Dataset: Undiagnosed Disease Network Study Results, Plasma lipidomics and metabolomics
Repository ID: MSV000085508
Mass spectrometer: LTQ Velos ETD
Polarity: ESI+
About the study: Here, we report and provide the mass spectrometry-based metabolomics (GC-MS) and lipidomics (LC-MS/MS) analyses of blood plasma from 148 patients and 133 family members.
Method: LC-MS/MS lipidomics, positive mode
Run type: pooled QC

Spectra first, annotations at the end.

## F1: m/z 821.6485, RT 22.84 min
Dominant (70-100%) | 638.5840
Major (30-70%) | 762.5766 [C43H82NNaO6P+ loss of C3H9N]
Minor (10-30%) | 146.9818 [C2H5NaO4P+]
Trace (0-10%) | 821.6498 [C46H91N2NaO6P+ (precursor)], 639.5889, 616.6019, 598.5919, 184.0733, 763.5792
## F2: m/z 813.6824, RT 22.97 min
Dominant (70-100%) | 184.0738 [C5H15NO4P+]
Minor (10-30%) | 795.7960, 689.6714
Trace (0-10%) | 667.7264, 753.6661, 795.1546
## F3: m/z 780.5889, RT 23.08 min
Dominant (70-100%) | 361.2738 [C23H37O3+]
Major (30-70%) | 420.3238, 322.3468 [C22H44N+]
Minor (10-30%) | 203.1794 [C15H23+], 119.0854 [C9H11+], 129.0546 [C6H9O3+], 133.1012 [C10H13+], 91.0539 [C7H7+], 95.0853 [C7H11+]
Trace (0-10%) | 121.1011 [C9H13+], 269.2263 [C20H29+], 131.0856 [C10H11+], 93.0696 [C7H9+], 107.0854 [C8H11+], 147.1169 [C11H15+], 157.1012 [C12H13+], 117.0698 [C9H9+], 171.1169 [C13H15+], 145.1013 [C11H13+], 135.1169 [C10H15+], 109.1011 [C8H13+], 185.1323 [C14H17+]
## F4: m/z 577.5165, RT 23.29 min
Dominant (70-100%) | 577.5187 [C37H69O4+ (precursor)]
Major (30-70%) | 95.0852 [C7H11+], 109.1010 [C8H13+]
Minor (10-30%) | 135.1167 [C10H15+], 97.1009 [C7H13+], 121.1011 [C9H13+], 123.1167 [C9H15+], 265.2523 [C18H33O+], 239.2369 [C16H31O+], 149.1324 [C11H17+], 111.1166 [C8H15+], 247.2418 [C18H31+]
Trace (0-10%) | 137.1325 [C10H17+], 107.0853 [C8H11+], 93.0695 [C7H9+], 151.1480 [C11H19+], 165.1638 [C12H21+], 163.1481 [C12H19+], 125.1323 [C9H17+], 221.2261 [C16H29+], 153.1272 [C10H17O+], 111.0803 [C7H11O+]
## F5: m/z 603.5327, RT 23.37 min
Dominant (70-100%) | 603.5343 [C39H71O4+ (precursor)]
Major (30-70%) | 95.0853 [C7H11+], 265.2525 [C18H33O+], 135.1168 [C10H15+], 121.1011 [C9H13+]
Minor (10-30%) | 109.1010 [C8H13+], 97.1009 [C7H13+], 247.2419 [C18H31+], 149.1325 [C11H17+], 111.1166 [C8H15+], 123.1167 [C9H15+]
Trace (0-10%) | 107.0853 [C8H11+], 93.0695 [C7H9+], 163.1482 [C12H19+], 137.1325 [C10H17+], 165.1637 [C12H21+], 153.1273 [C10H17O+], 139.1118 [C9H15O+], 266.2559, 339.2889 [C21H39O3+], 111.0803 [C7H11O+], 177.1637 [C13H21+]
## F6: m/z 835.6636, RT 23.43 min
Dominant (70-100%) | 652.6003
Major (30-70%) | 776.5930 [C44H84NNaO6P+ loss of C3H9N]
Minor (10-30%) | 653.6052, 146.9818 [C2H5NaO4P+]
Trace (0-10%) | 777.5978, 835.6670 [C47H93N2NaO6P+ (precursor)], 612.6081, 630.6190
## F7: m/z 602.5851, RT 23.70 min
Dominant (70-100%) | 262.2527 [C18H32N+]
Minor (10-30%) | 280.2633 [C18H34NO+], 250.2530 [C17H32N+]
Trace (0-10%) | 264.2682 [C18H34N+], 236.2372 [C16H30N+], 340.3573, 584.5770, 282.2790, 252.2686
## F8: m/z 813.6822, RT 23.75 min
Dominant (70-100%) | 184.0744 [C12H10NO+]
Minor (10-30%) | 795.7331, 753.7520, 783.5341, 784.4435
Trace (0-10%) | 754.6936, 618.7203, 651.7256, 619.8224, 752.7880, 804.0335, 805.0077, 620.7723, 796.7830
## F9: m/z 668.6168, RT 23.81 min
Dominant (70-100%) | 283.2630 [C18H35O2+], 311.2943 [C20H39O2+]
Minor (10-30%) | 668.6164 [C41H82NO5+ (precursor)]
## F10: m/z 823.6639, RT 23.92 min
Dominant (70-100%) | 640.5996
Major (30-70%) | 764.5923 [C43H84NNaO6P+ loss of C3H9N]
Minor (10-30%) | 146.9817 [C2H5NaO4P+]
Trace (0-10%) | 823.6666 [C46H93N2NaO6P+ (precursor)], 618.6169, 600.6074
## F11: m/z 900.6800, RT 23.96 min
Dominant (70-100%) | 841.6078 [C49H87NaO7P+ loss of C3H9N]
Major (30-70%) | 717.6149
Minor (10-30%) | 900.6801 [C52H96NNaO7P+ (precursor)], 695.6340 [C47H83O3+], 146.9818 [C2H5NaO4P+]
Trace (0-10%) | 842.6088, 97.1009, 718.6240, 111.1166, 391.3933
## F12: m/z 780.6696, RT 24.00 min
Dominant (70-100%) | 264.2681 [C18H34N+]
Minor (10-30%) | 252.2686 [C17H34N+], 282.2788 [C18H36NO+], 265.2716
Trace (0-10%) | 250.2529 [C17H32N+], 602.6236 [C41H80NO+ loss of C6H10O6], 354.3729, 618.6180, 600.6074, 283.2823, 266.2839, 588.6078, 603.6268, 253.2720
## F13: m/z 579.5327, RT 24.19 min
Dominant (70-100%) | 579.5339 [C37H71O4+ (precursor)]
Minor (10-30%) | 95.0852 [C7H11+], 109.1010 [C8H13+], 123.1167 [C9H15+], 97.1009 [C7H13+], 239.2370 [C16H31O+]
Trace (0-10%) | 267.2680 [C18H35O+], 137.1325 [C10H17+], 111.1166 [C8H15+], 151.1481 [C11H19+], 125.1323 [C9H17+], 249.2575 [C18H33+], 221.2262 [C16H29+], 165.1636 [C12H21+], 179.1794, 99.0802, 96.0886, 139.1481, 193.1950
## F14: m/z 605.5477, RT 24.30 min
Dominant (70-100%) | 605.5500 [C39H73O4+ (precursor)]
Major (30-70%) | 95.0853 [C7H11+], 109.1010 [C8H13+]
Minor (10-30%) | 97.1009 [C7H13+], 135.1168 [C10H15+], 121.1011 [C9H13+], 265.2527 [C18H33O+], 123.1167 [C9H15+], 111.1167 [C8H15+], 149.1326 [C11H17+], 247.2419 [C18H31+]
Trace (0-10%) | 137.1325 [C10H17+], 267.2681 [C18H35O+], 107.0854 [C8H11+], 151.1481 [C11H19+], 93.0696 [C7H9+], 165.1638 [C12H21+], 163.1481 [C12H19+], 264.2681, 125.1324 [C9H17+], 249.2575 [C18H33+], 153.1275 [C10H17O+]
## F15: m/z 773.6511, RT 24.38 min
Dominant (70-100%) | 614.6225 [C42H80NO+ loss of C2H10NO5P]
Major (30-70%) | 264.2682 [C18H34N+], 632.6334 [C42H82NO2+ loss of C2H8NO4P]
Minor (10-30%) | 392.3885 [C26H50NO+]
Trace (0-10%) | 184.0732 [C5H15NO4P+], 121.1011, 135.1167, 368.3882, 95.0852, 97.1008, 247.2418, 109.1010, 712.6003, 265.2516, 107.0853, 93.0695
## F16: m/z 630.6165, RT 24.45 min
Dominant (70-100%) | 264.2681 [C18H34N+]
Minor (10-30%) | 282.2788 [C18H36NO+], 252.2686 [C17H34N+]
Trace (0-10%) | 265.2720, 612.6077, 630.6181 [C42H80NO2+ (precursor)]
## F17: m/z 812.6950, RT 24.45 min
Dominant (70-100%) | 264.2680 [C18H34N+]
Major (30-70%) | 184.0731
Minor (10-30%) | 282.2785 [C18H36NO+], 252.2682 [C17H34N+]
Trace (0-10%) | 632.6346, 616.6367, 185.0769, 368.3898, 614.6141, 95.0850, 308.0771, 511.4020, 166.8978, 649.4413, 295.1615, 705.4841, 539.2269
## F18: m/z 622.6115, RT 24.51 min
Dominant (70-100%) | 264.2680 [C18H34N+]
Major (30-70%) | 282.2786 [C18H36NO+], 300.2899 [C18H38NO2+]
Minor (10-30%) | 622.6122 [C40H80NO3+ (precursor)], 236.2361 [C16H30N+]
Trace (0-10%) | 252.2694, 604.5945, 288.7965, 150.1159, 322.6587, 416.8036, 522.4888 [C33H64NO3+ loss of C7H16], 100.0263, 408.7065
## F19: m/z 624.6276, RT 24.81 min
Dominant (70-100%) | 606.6177 [C40H80NO2+ loss of H2O]
Major (30-70%) | 284.2946 [C18H38NO+]
Minor (10-30%) | 340.3570 [C22H46NO+], 266.2840 [C18H36N+]
Trace (0-10%) | 588.6078 [C40H78NO+ loss of 2 H2O], 302.3051 [C18H40NO2+], 256.2634 [C16H34NO+], 607.6212, 368.3883 [C24H50NO+], 238.2527 [C16H32N+], 95.0852 [C7H11+], 109.1010 [C8H13+], 254.2841 [C17H36N+], 97.1009 [C7H13+], 123.1167 [C9H15+], 268.2995 [C18H38N+]
## F20: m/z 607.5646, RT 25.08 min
Dominant (70-100%) | 607.5646 [C39H75O4+ (precursor)]
Minor (10-30%) | 95.0852 [C7H11+], 109.1009 [C8H13+], 97.1008 [C7H13+], 267.2677 [C18H35O+], 123.1166 [C9H15+]
Trace (0-10%) | 111.1165 [C8H15+], 137.1323 [C10H17+], 249.2573 [C18H33+], 151.1480 [C11H19+], 495.2645, 125.1323 [C9H17+], 165.1632 [C12H21+], 193.1951 [C14H25+], 179.1789, 99.0801
## F21: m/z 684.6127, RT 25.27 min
Dominant (70-100%) | 467.4089 [C29H55O4+], 439.3779 [C27H51O4+], 411.3465 [C25H47O4+]
Major (30-70%) | 495.4405 [C31H59O4+ loss of C10H23NO2], 523.4720 [C33H63O4+ loss of C8H19NO2]
Minor (10-30%) | 95.0853 [C7H11+], 109.1010 [C8H13+], 183.1743 [C12H23O+], 211.2056 [C14H27O+], 155.1431 [C10H19O+]
Trace (0-10%) | 123.1168 [C9H15+], 383.3152 [C23H43O4+], 239.2372 [C16H31O+], 127.1116 [C8H15O+], 137.1325 [C10H17+], 666.6575, 97.1010 [C7H13+], 282.2791 [C18H36NO+], 111.1167, 165.1635, 264.2686, 300.2902
## F22: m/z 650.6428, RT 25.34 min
Dominant (70-100%) | 264.2680 [C18H34N+]
Minor (10-30%) | 282.2790 [C18H36NO+], 300.2901 [C18H38NO2+], 650.6494 [C42H84NO3+ (precursor)]
Trace (0-10%) | 252.2685 [C17H34N+], 299.6944, 632.6409, 602.2779, 141.0476, 462.1178, 265.8367, 242.0323, 114.9053, 512.4841, 277.7964, 197.2276, 402.3749, 141.0300
## F23: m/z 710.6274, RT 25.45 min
Dominant (70-100%) | 437.3625 [C27H49O4+], 411.3465 [C25H47O4+]
Major (30-70%) | 577.5187 [C37H69O4+ loss of C6H15NO2]
Minor (10-30%) | 465.3936 [C29H53O4+], 265.2523 [C18H33O+], 95.0852 [C7H11+]
Trace (0-10%) | 523.4724 [C33H63O4+ loss of C10H21NO2], 109.1010 [C8H13+], 99.0802 [C6H11O+], 239.2371 [C16H31O+], 549.4872 [C35H65O4+ loss of C8H19NO2], 135.1168 [C10H15+], 439.3774 [C27H51O4+], 97.1009 [C7H13+], 123.1167 [C9H15+], 121.1011, 111.1166, 247.2419, 137.1324, 493.4256, 311.2945, 521.4556
## F24: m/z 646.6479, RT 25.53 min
Dominant (70-100%) | 278.2839 [C19H36N+]
Minor (10-30%) | 296.2943 [C19H38NO+], 264.2683 [C18H34N+], 266.2840 [C18H36N+]
Trace (0-10%) | 282.2785, 368.3882, 646.6506 [C43H84NO2+ (precursor)], 252.2685, 628.6390, 279.2874
## F25: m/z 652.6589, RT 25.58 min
Dominant (70-100%) | 634.6484 [C42H84NO2+ loss of H2O]
Major (30-70%) | 284.2945 [C18H38NO+]
Minor (10-30%) | 368.3882 [C24H50NO+], 266.2839 [C18H36N+]
Trace (0-10%) | 302.3050 [C18H40NO2+], 616.6389 [C42H82NO+ loss of 2 H2O], 635.6605, 95.0852 [C7H11+], 268.2995 [C18H38N+], 254.2839 [C17H36N+], 109.1010 [C8H13+]

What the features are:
F1 (821.6485): Likely formula C46H91N2O6P ([M+Na]+, ion C46H91N2NaO6P+). Likely class: Sphingolipids. (p = 0.99)
F2 (813.6824): SM 42:2;O2, C47H93N2O6P, [M+H]+; sphingomyelin by its class-specific fragments.
F3 (780.5889): Composition C45H83NO7P+; not identified further. Likely class: Glycerophospholipids. (p = 1.00)
F4 (577.5165): Composition C37H69O4+; not identified further. Likely class: Glycerolipids. (p = 1.00)
F5 (603.5327): Composition C39H71O4+; not identified further. Likely class: Glycerolipids.
F6 (835.6636): [M+Na]+ of SM 42:2;O2, C47H93N2O6P. (p = 0.93)
F7 (602.5851): Composition C40H76NO2+; not identified further. Likely class: Fatty Acyls. (p = 1.00)
F8 (813.6822): Fragments are those of a sphingomyelin. Mass fits SM 42:2;O2, C47H93N2O6P, as [M+H]+.
F9 (668.6168): Tentative composition C41H82NO5+.
F10 (823.6639): Likely formula C46H93N2O6P ([M+Na]+, ion C46H93N2NaO6P+). Likely class: Sphingolipids.
F11 (900.6800): Likely formula C52H96NO7P ([M+Na]+, ion C52H96NNaO7P+). Likely class: Glycerophospholipids.
F12 (780.6696): Likely formula C47H91NO8 ([M+H-H2O]+, ion C47H90NO7+). Likely class: Sphingolipids. (p = 0.99)
F13 (579.5327): Composition C37H71O4+; not identified further. Likely class: Glycerolipids. (p = 1.00)
F14 (605.5477): Likely formula C39H74O5 ([M+H-H2O]+, ion C39H73O4+). Likely class: Glycerolipids. (p = 0.95)
F15 (773.6511): Composition C44H90N2O6P+; not identified further. Likely class: Organic phosphoric acids and derivatives.
F16 (630.6165): Fragments are those of a ceramide. Mass fits Cer 18:1;O2/24:1, C42H81NO3, as [M+H-H2O]+. Double-bond positions are not determined.
F17 (812.6950): HexCer 18:1;O2/24:0, C48H93NO8, [M+H]+; hexosylceramide by its class-specific fragments.
F18 (622.6115): Fragments are those of a ceramide. Mass fits Cer 18:1;O2/22:0, C40H79NO3, as [M+H]+. Double-bond positions are not determined.
F19 (624.6276): [M+H]+ of Cer 40:0;O2, C40H81NO3; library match, given at the level the spectrum supports. (ceramide)
F20 (607.5646): Composition C39H75O4+; not identified further. Likely class: Glycerolipids.
F21 (684.6127): [M+NH4]+ of TG 38:0, C41H78O6 (rule-based lipid annotation).
F22 (650.6428): Fragments are those of a ceramide. Mass fits Cer 18:1;O2/24:0, C42H83NO3, as [M+H]+.
F23 (710.6274): Level 3: TG 40:1 | C43H80O6 | [M+NH4]+.
F24 (646.6479): Composition C43H84NO2+; not identified further. Likely class: Sphingolipids. (p = 0.99)
F25 (652.6589): C42H85NO3, seen as [M+H]+: Cer 42:0;O2. Only the total of carbons and double bonds is known. Class: ceramide.
